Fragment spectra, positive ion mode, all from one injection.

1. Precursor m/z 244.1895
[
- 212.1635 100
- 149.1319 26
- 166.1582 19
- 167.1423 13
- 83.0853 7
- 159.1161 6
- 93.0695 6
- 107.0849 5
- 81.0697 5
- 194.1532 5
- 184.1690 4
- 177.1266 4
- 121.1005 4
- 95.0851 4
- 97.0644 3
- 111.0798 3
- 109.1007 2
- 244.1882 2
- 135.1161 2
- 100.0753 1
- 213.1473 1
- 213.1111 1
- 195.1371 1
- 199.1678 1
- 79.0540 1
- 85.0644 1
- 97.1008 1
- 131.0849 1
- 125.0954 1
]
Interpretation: Likely formula C13H25NO3 ([M+H]+, ion C13H26NO3+). Class: Fatty Acyls. It comes off at 8.3 min.
Assigned peaks: 81.0697 = C6H9+; 83.0853 = C6H11+; 93.0695 = C7H9+; 107.0849 = C8H11+; 121.1005 = C9H13+; 149.1319 = C11H17+ loss of C2H9NO3; 159.1161 = C12H15+ loss of CH11NO3; 166.1582 = C11H20N+ loss of C2H6O3; 167.1423 = C11H19O+ loss of C2H7NO2; 177.1266 = C12H17O+ loss of CH9NO2; 184.1690 = C11H22NO+ loss of C2H4O2; 194.1532 = C12H20NO+ loss of CH6O2; 212.1635 = C12H22NO2+ loss of CH4O; 244.1882 = precursor

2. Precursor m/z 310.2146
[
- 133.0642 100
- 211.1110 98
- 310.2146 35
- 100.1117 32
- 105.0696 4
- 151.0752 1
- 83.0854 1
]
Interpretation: Likely formula C21H27NO ([M+H]+, ion C21H28NO+). It comes off at 7.9 min.
Assigned peaks: 100.1117 = C6H14N+; 133.0642 = C9H9O+; 211.1110 = C15H15O+ loss of C6H13N; 310.2146 = precursor

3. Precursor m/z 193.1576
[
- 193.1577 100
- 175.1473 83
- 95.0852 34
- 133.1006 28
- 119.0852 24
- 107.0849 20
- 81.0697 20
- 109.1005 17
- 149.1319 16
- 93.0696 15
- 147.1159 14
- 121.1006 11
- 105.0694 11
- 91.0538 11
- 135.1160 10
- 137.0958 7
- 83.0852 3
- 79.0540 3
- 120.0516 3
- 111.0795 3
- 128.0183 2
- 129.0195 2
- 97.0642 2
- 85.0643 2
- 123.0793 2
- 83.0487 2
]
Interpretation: Composition C13H21O+; not identified further. May be an in-source fragment. It comes off at 8.2 min.
Assigned peaks: 79.0540 = C6H7+; 81.0697 = C6H9+; 83.0852 = C6H11+; 91.0538 = C7H7+; 93.0696 = C7H9+; 95.0852 = C7H11+ loss of C6H10O; 105.0694 = C8H9+ loss of C5H12O; 107.0849 = C8H11+ loss of C5H10O; 109.1005 = C8H13+ loss of C5H8O; 119.0852 = C9H11+ loss of C4H10O; 121.1006 = C9H13+ loss of C4H8O; 133.1006 = C10H13+ loss of C3H8O; 135.1160 = C10H15+ loss of C3H6O; 137.0958 = C9H13O+ loss of C4H8; 147.1159 = C11H15+ loss of C2H6O; 149.1319 = C11H17+ loss of C2H4O; 175.1473 = C13H19+ loss of H2O; 193.1577 = precursor

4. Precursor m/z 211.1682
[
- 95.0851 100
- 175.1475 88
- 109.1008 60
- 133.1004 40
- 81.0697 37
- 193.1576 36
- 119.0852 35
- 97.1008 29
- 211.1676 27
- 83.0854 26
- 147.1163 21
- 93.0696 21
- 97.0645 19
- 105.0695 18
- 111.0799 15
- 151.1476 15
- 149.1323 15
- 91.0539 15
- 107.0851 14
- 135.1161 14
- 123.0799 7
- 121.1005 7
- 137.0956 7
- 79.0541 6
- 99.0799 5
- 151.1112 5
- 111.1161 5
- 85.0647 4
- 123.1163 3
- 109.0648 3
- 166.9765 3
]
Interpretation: Level 3: related to the [M+H-H2O]+ ion of 3-hydroxylauric acid, CCCCCCCCCC(O)CC(=O)O, with +C (+12.0000 Da). That gives C13H23O2+. The formula is firmer than the structure. It comes off at 8.1 min.
Assigned peaks: 79.0541 = C6H7+; 81.0697 = C6H9+; 83.0854 = C6H11+; 85.0647 = C5H9O+; 91.0539 = C7H7+; 93.0696 = C7H9+; 95.0851 = C7H11+; 97.0645 = C6H9O+; 97.1008 = C7H13+; 99.0799 = C6H11O+; 105.0695 = C8H9+; 107.0851 = C8H11+; 109.0648 = C7H9O+; 109.1008 = C8H13+; 111.0799 = C7H11O+; 111.1161 = C8H15+; 121.1005 = C9H13+ loss of C4H10O2; 123.0799 = C8H11O+ loss of C5H12O; 123.1163 = C9H15+ loss of C4H8O2; 133.1004 = C10H13+ loss of C3H10O2; 135.1161 = C10H15+ loss of C3H8O2; 137.0956 = C9H13O+ loss of C4H10O; 147.1163 = C11H15+ loss of C2H8O2; 149.1323 = C11H17+ loss of C2H6O2; 151.1112 = C10H15O+ loss of C3H8O; 151.1476 = C11H19+ loss of C2H4O2; 175.1475 = C13H19+ loss of 2 H2O; 193.1576 = C13H21O+ loss of H2O; 211.1676 = precursor

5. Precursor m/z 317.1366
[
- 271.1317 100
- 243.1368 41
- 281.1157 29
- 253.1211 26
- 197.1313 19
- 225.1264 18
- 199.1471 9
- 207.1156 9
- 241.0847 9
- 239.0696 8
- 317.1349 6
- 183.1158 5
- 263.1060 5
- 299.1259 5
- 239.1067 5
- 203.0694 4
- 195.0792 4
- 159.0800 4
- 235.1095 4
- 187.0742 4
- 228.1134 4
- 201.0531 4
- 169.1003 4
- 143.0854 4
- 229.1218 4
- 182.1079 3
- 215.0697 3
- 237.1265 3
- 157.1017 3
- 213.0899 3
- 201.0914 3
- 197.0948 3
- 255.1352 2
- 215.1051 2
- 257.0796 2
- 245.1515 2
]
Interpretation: Composition C18H21O5+; not identified further. It comes off at 8.1 min.
Assigned peaks: 159.0800 = C11H11O+; 183.1158 = C14H15+; 195.0792 = C14H11O+; 197.1313 = C15H17+; 199.1471 = C15H19+; 203.0694 = C12H11O3+; 207.1156 = C16H15+; 225.1264 = C16H17O+ loss of C2H4O4; 239.0696 = C15H11O3+ loss of C3H10O2; 239.1067 = C16H15O2+ loss of C2H6O3; 241.0847 = C15H13O3+ loss of C3H8O2; 243.1368 = C16H19O2+ loss of C2H2O3; 253.1211 = C17H17O2+ loss of CH2O2 + H2O; 263.1060 = C18H15O2+ loss of 3 H2O; 271.1317 = C17H19O3+ loss of CH2O2; 281.1157 = C18H17O3+ loss of 2 H2O; 299.1259 = C18H19O4+ loss of H2O; 317.1349 = precursor

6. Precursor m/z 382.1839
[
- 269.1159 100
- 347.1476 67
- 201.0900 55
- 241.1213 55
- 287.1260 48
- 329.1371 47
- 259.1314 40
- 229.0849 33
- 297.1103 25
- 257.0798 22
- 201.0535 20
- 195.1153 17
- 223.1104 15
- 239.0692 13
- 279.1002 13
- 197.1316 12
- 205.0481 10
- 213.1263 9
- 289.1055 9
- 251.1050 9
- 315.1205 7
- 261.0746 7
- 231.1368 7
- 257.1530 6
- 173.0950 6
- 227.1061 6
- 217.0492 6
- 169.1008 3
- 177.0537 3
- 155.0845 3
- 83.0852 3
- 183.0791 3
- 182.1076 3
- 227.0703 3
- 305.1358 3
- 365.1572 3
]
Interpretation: Likely formula C19H24O7 ([M+NH4]+, ion C19H28NO7+). It comes off at 8.0 min.
Assigned peaks: 173.0950 = C12H13O+; 195.1153 = C15H15+; 197.1316 = C15H17+; 201.0535 = C12H9O3+; 201.0900 = C13H13O2+; 205.0481 = C11H9O4+; 213.1263 = C15H17O+; 223.1104 = C16H15O+; 231.1368 = C15H19O2+; 241.1213 = C16H17O2+; 251.1050 = C17H15O2+; 257.1530 = C17H21O2+; 259.1314 = C16H19O3+; 269.1159 = C17H17O3+; 279.1002 = C18H15O3+; 287.1260 = C17H19O4+ loss of C2H9NO3; 289.1055 = C16H17O5+ loss of C3H11NO2; 297.1103 = C18H17O4+ loss of CH11NO3; 315.1205 = C18H19O5+ loss of CH9NO2; 329.1371 = C19H21O5+ loss of 2 H2O + NH3; 347.1476 = C19H23O6+ loss of H2O + NH3

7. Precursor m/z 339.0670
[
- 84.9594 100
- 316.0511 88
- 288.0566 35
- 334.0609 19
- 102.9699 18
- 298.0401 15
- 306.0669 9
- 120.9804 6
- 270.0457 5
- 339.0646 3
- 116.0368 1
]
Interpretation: Unknown. It comes off at 8.4 min.

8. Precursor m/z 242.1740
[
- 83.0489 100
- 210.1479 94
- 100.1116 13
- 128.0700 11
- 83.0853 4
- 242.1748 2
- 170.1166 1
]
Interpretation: Composition C13H24NO3+; not identified further. It comes off at 8.3 min.
Assigned peaks: 83.0489 = C5H7O+; 83.0853 = C6H11+; 100.1116 = C6H14N+; 128.0700 = C6H10NO2+; 210.1479 = C12H20NO2+ loss of CH4O; 242.1748 = precursor

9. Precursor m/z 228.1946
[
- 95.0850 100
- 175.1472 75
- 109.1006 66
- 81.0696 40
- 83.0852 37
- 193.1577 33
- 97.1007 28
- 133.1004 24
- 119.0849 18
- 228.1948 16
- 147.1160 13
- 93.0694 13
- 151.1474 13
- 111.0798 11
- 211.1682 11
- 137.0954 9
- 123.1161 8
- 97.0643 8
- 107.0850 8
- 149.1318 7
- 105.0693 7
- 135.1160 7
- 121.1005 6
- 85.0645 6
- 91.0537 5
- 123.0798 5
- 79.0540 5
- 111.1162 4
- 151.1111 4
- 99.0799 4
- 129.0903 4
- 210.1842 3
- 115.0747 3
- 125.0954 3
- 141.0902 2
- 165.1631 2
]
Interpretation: Composition C13H26NO2+; not identified further. It comes off at 8.2 min.
Assigned peaks: 79.0540 = C6H7+; 81.0696 = C6H9+; 83.0852 = C6H11+; 85.0645 = C5H9O+; 91.0537 = C7H7+; 93.0694 = C7H9+; 95.0850 = C7H11+; 97.0643 = C6H9O+; 97.1007 = C7H13+; 105.0693 = C8H9+; 107.0850 = C8H11+; 109.1006 = C8H13+; 111.0798 = C7H11O+; 111.1162 = C8H15+; 119.0849 = C9H11+; 121.1005 = C9H13+; 123.0798 = C8H11O+; 123.1161 = C9H15+; 133.1004 = C10H13+ loss of C3H13NO2; 135.1160 = C10H15+ loss of C3H11NO2; 147.1160 = C11H15+ loss of C2H11NO2; 149.1318 = C11H17+ loss of C2H9NO2; 151.1474 = C11H19+ loss of C2H7NO2; 175.1472 = C13H19+ loss of 2 H2O + NH3; 193.1577 = C13H21O+ loss of H2O + NH3; 211.1682 = C13H23O2+ loss of NH3; 228.1948 = precursor

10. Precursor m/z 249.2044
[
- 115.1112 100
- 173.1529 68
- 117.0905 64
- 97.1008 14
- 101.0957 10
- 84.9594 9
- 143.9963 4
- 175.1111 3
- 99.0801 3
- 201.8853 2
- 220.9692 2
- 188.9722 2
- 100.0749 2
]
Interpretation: Likely formula C13H28O4 ([M+H]+, ion C13H29O4+). It comes off at 8.0 min.
Ranked candidates for C13H28O4 [M+H]+: Tri(propylene glycol) butyl ether, CCCCOCC(C)OCC(C)OCC(C)O 30%; 2-[2-(2-butoxypropoxy)propoxy]propan-1-ol, CCCCOC(C)COC(C)COC(C)CO 8%; 1-[1-(2-butoxypropoxy)propan-2-yloxy]propan-2-ol, CCCCOC(C)COCC(C)OCC(C)O 4%; something else 58%
Assigned peaks: 97.1008 = C7H13+; 101.0957 = C6H13O+; 115.1112 = C7H15O+; 117.0905 = C6H13O2+; 173.1529 = C10H21O2+ loss of C3H8O2

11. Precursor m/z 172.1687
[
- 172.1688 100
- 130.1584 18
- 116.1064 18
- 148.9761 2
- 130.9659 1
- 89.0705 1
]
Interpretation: Likely formula C10H21NO ([M+H]+, ion C10H22NO+). It comes off at 8.3 min.
Ranked candidates for C10H21NO [M+H]+: N,N-Dibutylacetamide, CCCCN(CCCC)C(C)=O 17%; something else 83%
Assigned peaks: 116.1064 = C6H14NO+ loss of C4H8; 130.1584 = C8H20N+ loss of C2H2O; 172.1688 = precursor

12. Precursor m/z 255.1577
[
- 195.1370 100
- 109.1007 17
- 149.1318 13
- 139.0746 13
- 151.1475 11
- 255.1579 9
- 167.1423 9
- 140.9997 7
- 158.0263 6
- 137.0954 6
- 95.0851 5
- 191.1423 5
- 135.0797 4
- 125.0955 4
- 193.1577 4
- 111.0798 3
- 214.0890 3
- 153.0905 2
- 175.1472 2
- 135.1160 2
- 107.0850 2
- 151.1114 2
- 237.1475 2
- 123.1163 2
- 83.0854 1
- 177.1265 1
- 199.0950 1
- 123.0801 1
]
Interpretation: Composition C14H23O4+; not identified further. It comes off at 8.4 min.
Assigned peaks: 95.0851 = C7H11+; 109.1007 = C8H13+; 125.0955 = C8H13O+; 135.0797 = C9H11O+; 137.0954 = C9H13O+; 139.0746 = C8H11O2+; 149.1318 = C11H17+; 151.1475 = C11H19+; 167.1423 = C11H19O+ loss of C3H4O3; 191.1423 = C13H19O+ loss of CH2O2 + H2O; 195.1370 = C12H19O2+ loss of C2H4O2; 255.1579 = precursor

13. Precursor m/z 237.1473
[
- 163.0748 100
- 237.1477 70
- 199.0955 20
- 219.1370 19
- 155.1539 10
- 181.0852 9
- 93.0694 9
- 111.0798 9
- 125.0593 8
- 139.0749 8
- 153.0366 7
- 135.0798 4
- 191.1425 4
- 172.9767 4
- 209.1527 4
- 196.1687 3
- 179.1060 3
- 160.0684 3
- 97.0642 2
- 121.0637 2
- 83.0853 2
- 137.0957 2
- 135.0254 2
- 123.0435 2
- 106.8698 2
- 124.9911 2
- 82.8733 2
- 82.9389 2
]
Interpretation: Composition C14H21O3+; not identified further. It comes off at 8.3 min.
Assigned peaks: 93.0694 = C7H9+; 111.0798 = C7H11O+; 125.0593 = C7H9O2+; 139.0749 = C8H11O2+ loss of C6H10O; 163.0748 = C10H11O2+ loss of C4H10O; 181.0852 = C10H13O3+ loss of C4H8; 219.1370 = C14H19O2+ loss of H2O; 237.1477 = precursor

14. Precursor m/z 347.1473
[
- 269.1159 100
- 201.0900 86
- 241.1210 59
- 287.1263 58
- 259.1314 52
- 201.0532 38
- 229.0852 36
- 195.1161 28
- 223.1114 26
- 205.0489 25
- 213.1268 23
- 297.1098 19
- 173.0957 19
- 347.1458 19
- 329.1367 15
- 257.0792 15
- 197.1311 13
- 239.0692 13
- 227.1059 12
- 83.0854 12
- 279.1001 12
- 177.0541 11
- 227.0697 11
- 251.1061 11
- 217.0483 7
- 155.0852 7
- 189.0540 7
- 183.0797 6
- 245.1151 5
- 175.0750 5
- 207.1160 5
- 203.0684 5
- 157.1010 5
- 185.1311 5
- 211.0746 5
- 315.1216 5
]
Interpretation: Composition C19H23O6+; not identified further. It comes off at 8.0 min.
Assigned peaks: 83.0854 = C6H11+; 155.0852 = C12H11+; 157.1010 = C12H13+; 173.0957 = C12H13O+; 175.0750 = C11H11O2+; 177.0541 = C10H9O3+; 183.0797 = C13H11O+; 185.1311 = C14H17+; 189.0540 = C11H9O3+; 195.1161 = C15H15+; 197.1311 = C15H17+; 201.0532 = C12H9O3+; 201.0900 = C13H13O2+; 205.0489 = C11H9O4+; 207.1160 = C16H15+; 211.0746 = C14H11O2+; 213.1268 = C15H17O+; 217.0483 = C12H9O4+; 223.1114 = C16H15O+; 227.0697 = C14H11O3+; 227.1059 = C15H15O2+; 229.0852 = C14H13O3+; 241.1210 = C16H17O2+; 251.1061 = C17H15O2+ loss of C2H8O4; 257.0792 = C15H13O4+ loss of C4H10O2; 259.1314 = C16H19O3+ loss of C3H4O3; 269.1159 = C17H17O3+ loss of C2H6O3; 279.1001 = C18H15O3+ loss of CH8O3; 287.1263 = C17H19O4+ loss of C2H4O2; 315.1216 = C18H19O5+ loss of CH4O; 329.1367 = C19H21O5+ loss of H2O; 347.1458 = precursor

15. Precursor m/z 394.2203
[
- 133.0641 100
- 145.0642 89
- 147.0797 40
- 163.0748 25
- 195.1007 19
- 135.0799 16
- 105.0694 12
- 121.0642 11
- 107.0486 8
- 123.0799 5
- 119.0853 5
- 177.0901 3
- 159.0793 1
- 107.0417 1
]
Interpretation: Composition C21H32NO6+; not identified further. It comes off at 8.2 min.
Assigned peaks: 105.0694 = C8H9+; 107.0486 = C7H7O+; 119.0853 = C9H11+; 121.0642 = C8H9O+; 123.0799 = C8H11O+; 133.0641 = C9H9O+; 135.0799 = C9H11O+; 145.0642 = C10H9O+; 147.0797 = C10H11O+; 163.0748 = C10H11O2+; 195.1007 = C11H15O3+

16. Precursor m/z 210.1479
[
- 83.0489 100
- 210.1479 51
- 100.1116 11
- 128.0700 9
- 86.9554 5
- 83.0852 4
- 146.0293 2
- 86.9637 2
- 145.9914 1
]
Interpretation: Composition C12H20NO2+; not identified further. It comes off at 8.3 min.
Assigned peaks: 83.0489 = C5H7O+; 83.0852 = C6H11+; 100.1116 = C6H14N+; 128.0700 = C6H10NO2+ loss of C6H10; 210.1479 = precursor

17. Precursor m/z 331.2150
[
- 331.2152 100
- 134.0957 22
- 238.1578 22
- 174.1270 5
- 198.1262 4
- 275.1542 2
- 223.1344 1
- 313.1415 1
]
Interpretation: Composition C23H27N2+; not identified further. It comes off at 7.9 min.
Assigned peaks: 134.0957 = C9H12N+; 174.1270 = C12H16N+; 198.1262 = C14H16N+; 238.1578 = C17H20N+ loss of C6H7N; 331.2152 = precursor

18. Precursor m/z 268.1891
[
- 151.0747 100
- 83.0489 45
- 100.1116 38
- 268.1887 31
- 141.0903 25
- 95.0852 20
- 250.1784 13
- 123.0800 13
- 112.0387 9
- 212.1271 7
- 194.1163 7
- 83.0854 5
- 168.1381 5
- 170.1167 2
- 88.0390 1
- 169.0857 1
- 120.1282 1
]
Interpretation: Composition C15H26NO3+; not identified further. It comes off at 7.9 min.
Assigned peaks: 83.0489 = C5H7O+; 83.0854 = C6H11+; 95.0852 = C7H11+; 100.1116 = C6H14N+; 112.0387 = C5H6NO2+; 123.0800 = C8H11O+; 141.0903 = C8H13O2+; 151.0747 = C9H11O2+; 168.1381 = C10H18NO+; 194.1163 = C11H16NO2+ loss of C4H10O; 212.1271 = C11H18NO3+ loss of C4H8; 250.1784 = C15H24NO2+ loss of H2O; 268.1887 = precursor

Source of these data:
Source given for the study: environmental samples
Acquired on: Q Exactive
Preparation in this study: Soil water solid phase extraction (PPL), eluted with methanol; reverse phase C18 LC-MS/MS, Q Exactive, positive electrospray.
Setting: Amazon rain-forest soil
Extract: solid phase extraction (PPL), methanol
Method: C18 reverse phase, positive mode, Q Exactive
Material: soil dissolved organic matter
Data set: Soil DOM
